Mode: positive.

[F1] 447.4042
≤ 5 %: 107.071 [C4H11O3+],117.088,161.136,169.195 [C12H25+],186.091,197.134,310.302,341.334,347.308,355.853,403.364,445.321. 5–30 %: 90.061,97.101 [C7H13+],99.117,151.097,177.112,253.288 [C18H37+]. > 30 %: 89.058,133.085,195.121 [C8H19O5+],447.402 [precursor].
Result: Likely formula C26H54O5 ([M+H]+, ion C26H55O5+). Eluted at 8.4 min.
Possible structures for C26H54O5 [M+H]+ (probability): 2-[2-[2-(2-octadecoxyethoxy)ethoxy]ethoxy]ethanol, CCCCCCCCCCCCCCCCCCOCCOCCOCCOCCO, p=0.49; not listed, p=0.51

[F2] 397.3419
≤ 5 %: 132.083. 5–30 %: 113.071 [C5H9N2O+]. > 30 %: 114.054 [C5H8NO2+],131.081 [C5H11N2O2+],397.342 [precursor].
Result: Best ion formula, uncertain: C23H45N2O3+. Eluted at 7.3 min.

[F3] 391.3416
≤ 5 %: 127.148 [C9H19+],141.164 [C10H21+],241.253,347.314. 5–30 %: 85.101 [C6H13+],99.117 [C7H15+],107.070 [C4H11O3+],113.131 [C8H17+],151.095 [C6H15O4+],177.111,196.125,197.226,285.280. > 30 %: 89.059,133.085,195.122 [C8H19O5+],391.342 [precursor].
Result: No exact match. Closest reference: 3,6,9,12-Tetraoxatetracosan-1-ol, CCCCCCCCCCCCOCCOCCOCCOCCO ([M+H]+ 363.3105), shifted by +28.0313 (+C2H4). Formula C22H46O5, [M+H]+. Reads as C2H4 more (chain two carbons longer, or two methyls). Treat the relationship as a lead only. Eluted at 7.1 min.

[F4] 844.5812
≤ 5 %: 108.083,166.123,173.081 [C8H13O4+],197.141,244.161,253.193 [C19H25+],273.187,389.277,471.336,563.376,563.407 [C37H55O4+],738.508,840.553,841.506. 5–30 %: 115.075 [C6H11O2+],184.071 [C9H12O4+•],841.595,842.070,842.113,842.589,842.640. > 30 %: 844.582 [precursor].
Result: Precursor ion composition C49H83NO8P+; no structure assigned. Eluted at 8.6 min.

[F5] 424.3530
≤ 5 %: 85.101 [C6H13+],95.084,123.118,142.069,159.094,310.314. 5–30 %: 113.070 [C5H9N2O+],130.096 [C5H12N3O+]. > 30 %: 141.065 [C6H9N2O2+],158.092 [C6H12N3O2+],424.353 [precursor].
Result: Ion formula C24H46N3O3+; adduct and structure open. Eluted at 7.2 min.
